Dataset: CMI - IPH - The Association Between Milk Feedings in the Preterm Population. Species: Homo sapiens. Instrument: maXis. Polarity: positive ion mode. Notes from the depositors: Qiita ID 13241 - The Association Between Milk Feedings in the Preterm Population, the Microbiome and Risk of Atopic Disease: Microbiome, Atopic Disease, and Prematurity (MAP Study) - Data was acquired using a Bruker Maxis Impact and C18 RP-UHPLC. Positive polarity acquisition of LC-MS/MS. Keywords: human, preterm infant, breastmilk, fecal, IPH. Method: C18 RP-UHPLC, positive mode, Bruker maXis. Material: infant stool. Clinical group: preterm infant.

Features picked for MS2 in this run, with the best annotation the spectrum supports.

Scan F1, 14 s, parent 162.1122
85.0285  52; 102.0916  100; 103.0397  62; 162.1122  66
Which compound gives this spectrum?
The ion is C7H16NO3+.
Annotated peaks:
  m/z 85.0285 C4H5O2+ (loss of C3H11NO)
  m/z 102.0916 C5H12NO+ (loss of C2H4O2)
  m/z 103.0397 C4H7O3+ (loss of C3H9N)
  m/z 162.1122 C7H16NO3+ (precursor)

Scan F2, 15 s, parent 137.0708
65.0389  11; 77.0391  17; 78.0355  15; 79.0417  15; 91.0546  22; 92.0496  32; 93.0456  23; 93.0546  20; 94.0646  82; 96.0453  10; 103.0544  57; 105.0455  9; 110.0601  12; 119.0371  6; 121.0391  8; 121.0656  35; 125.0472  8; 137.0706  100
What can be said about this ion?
The ion is C7H9N2O+.
Annotated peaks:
  m/z 65.0389 C5H5+ (loss of C2H4N2O)
  m/z 77.0391 C6H5+ (loss of CH4N2O)
  m/z 79.0417 C5H5N+•
  m/z 92.0496 C6H6N+ (loss of CH3NO)
  m/z 93.0456 C5H5N2+ (loss of C2H4O)
  m/z 94.0646 C6H8N+ (loss of HNCO)
  m/z 105.0455 C6H5N2+ (loss of CH4O)
  m/z 110.0601 C6H8NO+ (loss of HCN)
  m/z 121.0391 C6H5N2O+ (loss of CH4)
  m/z 137.0706 C7H9N2O+ (precursor)
Possible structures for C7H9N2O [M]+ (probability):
  41% 1-Methylnicotinamide, C[n+]1cccc(C(N)=O)c1
  59% something else

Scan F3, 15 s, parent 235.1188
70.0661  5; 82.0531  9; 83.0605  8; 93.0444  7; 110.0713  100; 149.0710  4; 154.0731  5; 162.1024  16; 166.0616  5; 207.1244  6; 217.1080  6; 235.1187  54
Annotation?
[M+H]+, C11H14N4O2, O=C1NC(Cc2cnc[nH]2)C(=O)N2CCCC12, Cyclo(his-pro) [level 2].
Annotated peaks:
  m/z 83.0605 C4H7N2+
  m/z 93.0444 C5H5N2+
  m/z 110.0713 C5H8N3+
  m/z 149.0710 C8H9N2O+ (loss of C3H6N2O)
  m/z 162.1024 C9H12N3+ (loss of C2H3NO2)
  m/z 166.0616 C7H8N3O2+ (loss of C4H7N)
  m/z 207.1244 C10H15N4O+ (loss of CO)
  m/z 217.1080 C11H13N4O+ (loss of H2O)
  m/z 235.1187 C11H15N4O2+ (precursor)

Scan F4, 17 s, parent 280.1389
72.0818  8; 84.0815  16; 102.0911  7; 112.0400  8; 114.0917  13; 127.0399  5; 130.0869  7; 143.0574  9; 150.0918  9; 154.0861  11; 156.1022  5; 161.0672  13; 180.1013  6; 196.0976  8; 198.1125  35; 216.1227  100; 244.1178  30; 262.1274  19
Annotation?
Level 3: related to the [M+H]+ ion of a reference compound, CC(C)(C)C(N)C(=O)OCC(=O)C(O)C(O)C(O)CO, with -CH2 (-14.0157 Da). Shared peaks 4, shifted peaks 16. Ion C11H22NO7+, neutral C11H21NO7. The scaffold is a hypothesis.
Annotated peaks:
  m/z 84.0815 C5H10N+
  m/z 102.0911 C5H12NO+
  m/z 114.0917 C6H12NO+
  m/z 130.0869 C6H12NO2+
  m/z 150.0918 C9H12NO+
  m/z 154.0861 C8H12NO2+
  m/z 156.1022 C8H14NO2+
  m/z 196.0976 C10H14NO3+ (loss of CH8O4)
  m/z 198.1125 C10H16NO3+ (loss of CH6O4)
  m/z 216.1227 C10H18NO4+ (loss of CH2O2 + H2O)
  m/z 244.1178 C11H18NO5+ (loss of 2 H2O)
  m/z 262.1274 C11H20NO6+ (loss of H2O)

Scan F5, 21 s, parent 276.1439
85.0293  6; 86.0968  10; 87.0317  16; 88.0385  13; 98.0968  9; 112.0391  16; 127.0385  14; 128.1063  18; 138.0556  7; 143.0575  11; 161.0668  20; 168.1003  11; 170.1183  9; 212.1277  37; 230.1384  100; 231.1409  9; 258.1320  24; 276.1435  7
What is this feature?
The ion is C12H22NO6+.
Annotated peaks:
  m/z 86.0968 C5H12N+
  m/z 88.0385 C3H6NO2+
  m/z 98.0968 C6H12N+
  m/z 112.0391 C5H6NO2+
  m/z 127.0385 C6H7O3+
  m/z 128.1063 C7H14NO+
  m/z 138.0556 C7H8NO2+
  m/z 170.1183 C9H16NO2+
  m/z 212.1277 C11H18NO3+ (loss of CH2O2 + H2O)
  m/z 230.1384 C11H20NO4+ (loss of CH2O2)
  m/z 276.1435 C12H22NO6+ (precursor)

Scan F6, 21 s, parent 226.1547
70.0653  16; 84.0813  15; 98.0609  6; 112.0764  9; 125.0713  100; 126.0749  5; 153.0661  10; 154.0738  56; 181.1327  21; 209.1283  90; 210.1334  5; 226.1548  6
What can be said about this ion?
Ion C11H20N3O2+, likely [M+H]+ of C11H19N3O2; structure open. Likely class: Carboxylic acids and derivatives.
Annotated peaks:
  m/z 70.0653 C4H8N+
  m/z 84.0813 C5H10N+
  m/z 98.0609 C5H8NO+
  m/z 112.0764 C6H10NO+
  m/z 125.0713 C6H9N2O+
  m/z 153.0661 C7H9N2O2+ (loss of C4H11N)
  m/z 154.0738 C7H10N2O2+•
  m/z 181.1327 C10H17N2O+ (loss of CH3NO)
  m/z 209.1283 C11H17N2O2+ (loss of NH3)
  m/z 226.1548 C11H20N3O2+ (precursor)
Possible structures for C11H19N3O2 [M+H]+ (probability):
  30% NCCCCC1NC(=O)C2CCCN2C1=O
  70% something else

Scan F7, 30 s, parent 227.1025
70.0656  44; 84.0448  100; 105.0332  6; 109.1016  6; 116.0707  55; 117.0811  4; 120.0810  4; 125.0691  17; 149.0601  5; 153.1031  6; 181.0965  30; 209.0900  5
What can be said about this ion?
[M+H]+ of PyroGlu-Pro (C10H14N2O4); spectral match. C1(C(=O)O)CCCN1C(=O)C1CCC(=O)N1.
Annotated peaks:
  m/z 70.0656 C4H8N+ pyrrolinium (proline/pyrrolidine immonium)
  m/z 84.0448 C4H6NO+ from *C1CCC(=O)N1
  m/z 116.0707 C5H10NO2+
  m/z 181.0965 C9H13N2O2+ (loss of CH2O2)

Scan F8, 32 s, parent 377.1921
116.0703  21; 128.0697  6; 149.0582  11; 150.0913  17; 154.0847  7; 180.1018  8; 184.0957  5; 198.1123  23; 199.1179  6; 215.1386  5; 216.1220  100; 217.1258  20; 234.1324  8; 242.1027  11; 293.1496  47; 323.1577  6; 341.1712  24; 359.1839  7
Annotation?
Ion C16H29N2O8+, likely [M+H]+ of C16H28N2O8; structure open.
Annotated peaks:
  m/z 116.0703 C5H10NO2+
  m/z 128.0697 C6H10NO2+
  m/z 150.0913 C9H12NO+
  m/z 180.1018 C10H14NO2+
  m/z 184.0957 C9H14NO3+
  m/z 198.1123 C10H16NO3+
  m/z 215.1386 C10H19N2O3+
  m/z 216.1220 C10H18NO4+
  m/z 242.1027 C11H16NO5+
  m/z 293.1496 C15H21N2O4+ (loss of CH8O4)
  m/z 341.1712 C16H25N2O6+ (loss of 2 H2O)
Possible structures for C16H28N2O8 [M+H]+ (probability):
  14% CC(C)C(NCC(=O)C(O)C(O)C(O)CO)C(=O)N1CCCC1C(=O)O (in silico)
  86% something else

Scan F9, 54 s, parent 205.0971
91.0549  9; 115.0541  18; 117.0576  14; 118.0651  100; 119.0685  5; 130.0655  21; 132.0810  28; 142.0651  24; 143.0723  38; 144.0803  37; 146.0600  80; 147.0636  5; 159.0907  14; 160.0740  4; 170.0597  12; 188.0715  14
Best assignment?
Level 2: Tryptophan | C11H12N2O2 | [M+H]+ | NC(Cc1c[nH]c2ccccc12)C(=O)O.
Annotated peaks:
  m/z 91.0549 C7H7+
  m/z 115.0541 C9H7+ (loss of C2H6N2O2)
  m/z 117.0576 C8H7N+•
  m/z 118.0651 C8H8N+ from *c1c[nH]c2ccccc12
  m/z 130.0655 C9H8N+ indolylmethyl (quinolinium)
  m/z 132.0810 C9H10N+ from *Cc1c[nH]c2ccccc12
  m/z 142.0651 C10H8N+ (loss of CH5NO2)
  m/z 143.0723 C10H9N+•
  m/z 144.0803 C10H10N+ (loss of CH3NO2)
  m/z 146.0600 C9H8NO+ (loss of C2H5NO)
  m/z 159.0907 C10H11N2+ tryptophan immonium
  m/z 170.0597 C11H8NO+ (loss of H2O + NH3)

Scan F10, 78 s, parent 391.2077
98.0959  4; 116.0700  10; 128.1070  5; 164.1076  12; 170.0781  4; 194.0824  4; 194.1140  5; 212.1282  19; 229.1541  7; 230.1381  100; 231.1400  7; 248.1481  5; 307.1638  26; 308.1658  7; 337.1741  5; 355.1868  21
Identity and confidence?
Ion C17H31N2O8+, likely [M+H]+ of C17H30N2O8; structure open.
Annotated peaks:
  m/z 98.0959 C6H12N+
  m/z 116.0700 C5H10NO2+
  m/z 128.1070 C7H14NO+
  m/z 164.1076 C10H14NO+
  m/z 212.1282 C11H18NO3+
  m/z 229.1541 C11H21N2O3+
  m/z 230.1381 C11H20NO4+
  m/z 248.1481 C11H22NO5+
  m/z 307.1638 C16H23N2O4+ (loss of CH8O4)
  m/z 337.1741 C17H25N2O5+ (loss of 3 H2O)
  m/z 355.1868 C17H27N2O6+ (loss of 2 H2O)
Possible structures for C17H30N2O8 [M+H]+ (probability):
  17% CC(C)CC(NCC(=O)C(O)C(O)C(O)CO)C(=O)N1CCCC1C(=O)O (in silico)
  3% CCC(C)C(NCC(=O)C(O)C(O)C(O)CO)C(=O)N1CCCC1C(=O)O (in silico)
  80% something else

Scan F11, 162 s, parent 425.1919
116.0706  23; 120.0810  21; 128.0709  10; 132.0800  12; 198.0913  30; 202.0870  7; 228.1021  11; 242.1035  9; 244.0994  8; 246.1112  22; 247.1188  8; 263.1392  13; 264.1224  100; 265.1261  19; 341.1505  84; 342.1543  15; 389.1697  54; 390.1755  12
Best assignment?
Ion C20H29N2O8+, likely [M+H]+ of C20H28N2O8; structure open.
Annotated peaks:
  m/z 116.0706 C5H10NO2+
  m/z 120.0810 C8H10N+
  m/z 128.0709 C6H10NO2+
  m/z 132.0800 C9H10N+
  m/z 198.0913 C13H12NO+
  m/z 202.0870 C12H12NO2+
  m/z 228.1021 C14H14NO2+
  m/z 263.1392 C14H19N2O3+
  m/z 264.1224 C14H18NO4+
  m/z 341.1505 C19H21N2O4+ (loss of CH8O4)
  m/z 389.1697 C20H25N2O6+ (loss of 2 H2O)
Possible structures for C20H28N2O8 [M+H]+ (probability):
  19% O=C(CNC(Cc1ccccc1)C(=O)N1CCCC1C(=O)O)C(O)C(O)C(O)CO (in silico)
  4% O=C(O)C1CCCN1C(=O)C(Cc1ccccc1)NCC1(O)OC(CO)C(O)C1O (in silico)
  77% something else

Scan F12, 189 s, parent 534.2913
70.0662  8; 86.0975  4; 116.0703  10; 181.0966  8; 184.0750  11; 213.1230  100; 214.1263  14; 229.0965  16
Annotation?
Ion C26H40N5O7+, likely [M+H]+ of C26H39N5O7; structure open.
Annotated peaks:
  m/z 116.0703 C5H10NO2+
  m/z 181.0966 C9H13N2O2+
  m/z 184.0750 C12H10NO+
  m/z 213.1230 C10H17N2O3+
  m/z 229.0965 C13H13N2O2+

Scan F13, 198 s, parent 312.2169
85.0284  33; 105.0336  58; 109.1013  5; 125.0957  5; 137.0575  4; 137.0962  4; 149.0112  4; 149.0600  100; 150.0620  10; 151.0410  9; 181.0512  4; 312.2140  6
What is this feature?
The ion is C17H30NO4+.
Annotated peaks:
  m/z 85.0284 C4H5O2+
  m/z 105.0336 C7H5O+
  m/z 109.1013 C8H13+
  m/z 125.0957 C8H13O+
  m/z 137.0962 C9H13O+
  m/z 149.0600 C9H9O2+
  m/z 312.2140 C17H30NO4+ (precursor)

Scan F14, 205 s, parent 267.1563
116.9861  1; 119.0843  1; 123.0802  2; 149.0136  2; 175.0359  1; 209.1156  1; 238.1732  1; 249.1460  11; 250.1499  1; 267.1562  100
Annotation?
The ion is C13H24NaO4+.
Annotated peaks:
  m/z 123.0802 C8H11O+
  m/z 209.1156 C10H18NaO3+ (loss of C3H6O)
  m/z 249.1460 C13H22NaO3+ (loss of H2O)
  m/z 267.1562 C13H24NaO4+ (precursor)
Possible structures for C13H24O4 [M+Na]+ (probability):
  22% COC(=O)C1CCC(C)(C(C)(C)O)OC1(C)C
  5% 6-(1-hydroxybutyl)-2,2,6-trimethyloxane-3-carboxylic acid, CCCC(O)C1(C)CCC(C(=O)O)C(C)(C)O1
  73% something else

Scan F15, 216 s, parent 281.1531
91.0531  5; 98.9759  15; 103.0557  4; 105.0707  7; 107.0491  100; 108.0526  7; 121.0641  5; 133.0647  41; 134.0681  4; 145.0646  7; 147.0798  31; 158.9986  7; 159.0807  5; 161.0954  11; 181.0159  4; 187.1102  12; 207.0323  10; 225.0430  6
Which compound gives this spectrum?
The ion is C19H21O2+.
Annotated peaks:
  m/z 105.0707 C8H9+
  m/z 107.0491 C7H7O+
  m/z 121.0641 C8H9O+
  m/z 133.0647 C9H9O+
  m/z 145.0646 C10H9O+
  m/z 147.0798 C10H11O+
  m/z 159.0807 C11H11O+
  m/z 161.0954 C11H13O+
Possible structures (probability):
  7% 4-[7-(4-hydroxyphenyl)hepta-1,6-dienyl]phenol, Oc1ccc(C=CCCCC=Cc2ccc(O)cc2)cc1 as [M+H]+
  5% 1,7-bis(4-hydroxyphenyl)-(6E)-6-hepten-3-ol, Oc1ccc(C=CCCC(O)CCc2ccc(O)cc2)cc1 as [M+H-H2O]+
  88% something else

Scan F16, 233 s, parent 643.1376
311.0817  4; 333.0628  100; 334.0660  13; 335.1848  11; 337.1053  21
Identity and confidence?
The ion is C24H28N8NaO8S2+.

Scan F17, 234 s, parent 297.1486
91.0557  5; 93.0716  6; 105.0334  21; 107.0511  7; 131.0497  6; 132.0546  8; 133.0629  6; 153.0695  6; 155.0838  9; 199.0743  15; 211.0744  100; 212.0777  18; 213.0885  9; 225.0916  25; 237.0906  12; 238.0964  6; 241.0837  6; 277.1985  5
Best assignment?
The ion is C19H21O3+.
Annotated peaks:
  m/z 105.0334 C7H5O+
  m/z 131.0497 C9H7O+
  m/z 153.0695 C12H9+
  m/z 199.0743 C13H11O2+ (loss of C6H10O)
  m/z 211.0744 C14H11O2+ (loss of C5H10O)
  m/z 225.0916 C15H13O2+ (loss of C4H8O)
  m/z 237.0906 C16H13O2+ (loss of C3H8O)

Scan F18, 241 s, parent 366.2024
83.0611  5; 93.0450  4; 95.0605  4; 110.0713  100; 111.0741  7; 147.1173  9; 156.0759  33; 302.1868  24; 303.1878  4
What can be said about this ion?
Ion C18H28N3O5+, likely [M+H]+ of C18H27N3O5; structure open.
Annotated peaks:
  m/z 83.0611 C4H7N2+
  m/z 93.0450 C5H5N2+
  m/z 95.0605 C5H7N2+
  m/z 110.0713 C5H8N3+
  m/z 147.1173 C11H15+
  m/z 156.0759 C6H10N3O2+
  m/z 302.1868 C17H24N3O2+ (loss of CH2O2 + H2O)

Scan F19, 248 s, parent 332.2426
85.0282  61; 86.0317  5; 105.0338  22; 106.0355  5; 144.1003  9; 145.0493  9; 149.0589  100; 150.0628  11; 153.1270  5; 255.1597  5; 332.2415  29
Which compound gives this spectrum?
[M+H]+ of CAR 10:0;O, C17H33NO5 (rule-based lipid annotation).
Annotated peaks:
  m/z 85.0282 C4H5O2+
  m/z 105.0338 C7H5O+
  m/z 145.0493 C6H9O4+
  m/z 149.0589 C9H9O2+
  m/z 153.1270 C10H17O+
  m/z 255.1597 C14H23O4+ (loss of C3H11NO)
  m/z 332.2415 C17H34NO5+ (precursor)

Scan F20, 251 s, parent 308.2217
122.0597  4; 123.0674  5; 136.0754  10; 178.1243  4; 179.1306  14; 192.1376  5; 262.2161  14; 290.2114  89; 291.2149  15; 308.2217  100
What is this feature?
Ion C18H30NO3+, likely [M+H]+ of C18H29NO3; structure open.
Annotated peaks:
  m/z 122.0597 C7H8NO+
  m/z 136.0754 C8H10NO+
  m/z 179.1306 C11H17NO+•
  m/z 192.1376 C12H18NO+
  m/z 262.2161 C17H28NO+ (loss of CH2O2)
  m/z 290.2114 C18H28NO2+ (loss of H2O)
  m/z 308.2217 C18H30NO3+ (precursor)

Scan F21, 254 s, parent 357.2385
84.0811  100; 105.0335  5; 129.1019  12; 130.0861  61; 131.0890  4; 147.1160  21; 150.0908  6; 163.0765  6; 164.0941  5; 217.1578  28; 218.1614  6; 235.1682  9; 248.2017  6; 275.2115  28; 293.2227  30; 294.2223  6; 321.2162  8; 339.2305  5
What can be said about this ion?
Ion C18H33N2O5+, likely [M+H]+ of C18H32N2O5; structure open.
Annotated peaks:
  m/z 84.0811 C5H10N+
  m/z 105.0335 C7H5O+
  m/z 129.1019 C6H13N2O+
  m/z 130.0861 C6H12NO2+
  m/z 147.1160 C11H15+
  m/z 150.0908 C9H12NO+
  m/z 217.1578 C15H21O+
  m/z 235.1682 C15H23O2+
  m/z 275.2115 C17H27N2O+ (loss of CH6O4)
  m/z 293.2227 C17H29N2O2+ (loss of CH2O2 + H2O)
  m/z 321.2162 C18H29N2O3+ (loss of 2 H2O)

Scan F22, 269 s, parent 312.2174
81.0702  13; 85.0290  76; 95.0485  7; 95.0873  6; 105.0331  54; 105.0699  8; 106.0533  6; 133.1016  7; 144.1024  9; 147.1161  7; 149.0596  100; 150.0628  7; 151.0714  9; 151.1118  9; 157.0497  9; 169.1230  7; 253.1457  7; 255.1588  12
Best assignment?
The ion is C17H30NO4+.
Annotated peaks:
  m/z 81.0702 C6H9+
  m/z 85.0290 C4H5O2+
  m/z 95.0485 C6H7O+
  m/z 105.0331 C7H5O+
  m/z 105.0699 C8H9+
  m/z 133.1016 C10H13+
  m/z 144.1024 C7H14NO2+
  m/z 147.1161 C11H15+
  m/z 149.0596 C9H9O2+
  m/z 151.1118 C10H15O+
  m/z 157.0497 C7H9O4+
  m/z 169.1230 C10H17O2+
  m/z 255.1588 C14H23O4+ (loss of C3H7N)

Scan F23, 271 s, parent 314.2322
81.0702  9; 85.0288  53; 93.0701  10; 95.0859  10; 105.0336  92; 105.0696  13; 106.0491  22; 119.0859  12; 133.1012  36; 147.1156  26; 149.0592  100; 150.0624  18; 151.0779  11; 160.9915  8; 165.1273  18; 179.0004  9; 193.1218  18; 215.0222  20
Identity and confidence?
The ion is C17H32NO4+.
Annotated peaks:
  m/z 81.0702 C6H9+
  m/z 85.0288 C4H5O2+
  m/z 93.0701 C7H9+
  m/z 95.0859 C7H11+
  m/z 105.0336 C7H5O+
  m/z 105.0696 C8H9+
  m/z 106.0491 C3H8NO3+
  m/z 119.0859 C9H11+
  m/z 133.1012 C10H13+
  m/z 149.0592 C9H9O2+
  m/z 165.1273 C11H17O+

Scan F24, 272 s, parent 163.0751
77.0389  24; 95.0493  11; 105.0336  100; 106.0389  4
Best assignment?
The ion is C10H11O2+.
Annotated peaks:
  m/z 77.0389 C6H5+ (loss of C4H6O2)
  m/z 95.0493 C6H7O+ (loss of C4H4O)
  m/z 105.0336 C7H5O+ (loss of C3H6O)

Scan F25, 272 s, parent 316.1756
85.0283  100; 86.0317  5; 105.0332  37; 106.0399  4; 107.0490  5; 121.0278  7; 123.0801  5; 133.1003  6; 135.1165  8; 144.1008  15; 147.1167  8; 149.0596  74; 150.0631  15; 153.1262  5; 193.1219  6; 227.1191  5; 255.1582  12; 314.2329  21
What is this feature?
[M+H]+ of CAR 8:2;O2, C15H25NO6 (rule-based lipid annotation).
Annotated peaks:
  m/z 85.0283 C4H5O2+
  m/z 105.0332 C7H5O+
  m/z 107.0490 C7H7O+
  m/z 121.0278 C7H5O2+
  m/z 123.0801 C8H11O+
  m/z 133.1003 C10H13+
  m/z 135.1165 C10H15+
  m/z 147.1167 C11H15+
  m/z 149.0596 C9H9O2+
  m/z 193.1219 C12H17O2+
  m/z 255.1582 C14H23O4+ (loss of CH3NO2)

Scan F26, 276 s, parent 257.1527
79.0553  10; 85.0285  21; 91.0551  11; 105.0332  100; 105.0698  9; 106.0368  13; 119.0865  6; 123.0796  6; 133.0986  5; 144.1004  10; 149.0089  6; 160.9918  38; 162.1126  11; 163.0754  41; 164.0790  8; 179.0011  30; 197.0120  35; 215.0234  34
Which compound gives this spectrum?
The ion is C17H21O2+.
Annotated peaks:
  m/z 85.0285 C4H5O2+
  m/z 91.0551 C7H7+
  m/z 105.0332 C7H5O+
  m/z 105.0698 C8H9+
  m/z 123.0796 C8H11O+
  m/z 163.0754 C10H11O2+ (loss of C7H10)

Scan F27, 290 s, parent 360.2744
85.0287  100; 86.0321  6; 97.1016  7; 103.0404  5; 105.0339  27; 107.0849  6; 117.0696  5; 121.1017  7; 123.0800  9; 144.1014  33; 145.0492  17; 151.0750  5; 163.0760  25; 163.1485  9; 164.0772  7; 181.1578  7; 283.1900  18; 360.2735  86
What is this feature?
Level 3: CAR 12:0;O | C19H37NO5 | [M+H]+.
Annotated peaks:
  m/z 85.0287 C4H5O2+
  m/z 97.1016 C7H13+
  m/z 105.0339 C7H5O+
  m/z 107.0849 C8H11+
  m/z 117.0696 C9H9+
  m/z 121.1017 C9H13+
  m/z 123.0800 C8H11O+
  m/z 144.1014 C7H14NO2+
  m/z 145.0492 C6H9O4+
  m/z 151.0750 C9H11O2+
  m/z 163.0760 C10H11O2+
  m/z 163.1485 C12H19+
  m/z 181.1578 C12H21O+
  m/z 283.1900 C16H27O4+ (loss of C3H11NO)
  m/z 360.2735 C19H38NO5+ (precursor)

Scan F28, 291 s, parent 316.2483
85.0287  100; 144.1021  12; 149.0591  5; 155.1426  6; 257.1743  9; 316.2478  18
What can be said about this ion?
CAR 10:0, C17H33NO4, [M+H]+; acylcarnitine by its class-specific fragments.
Annotated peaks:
  m/z 85.0287 C4H5O2+
  m/z 144.1021 C7H14NO2+
  m/z 149.0591 C9H9O2+
  m/z 155.1426 C10H19O+
  m/z 257.1743 C14H25O4+ (loss of C3H9N)
  m/z 316.2478 C17H34NO4+ (precursor)

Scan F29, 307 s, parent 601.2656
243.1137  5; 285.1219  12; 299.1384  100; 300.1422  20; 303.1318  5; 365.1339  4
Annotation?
Ion C33H37N4O7+, likely [M+H]+ of C33H36N4O7; structure open.
Annotated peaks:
  m/z 299.1384 C17H19N2O3+
  m/z 365.1339 C17H21N2O7+
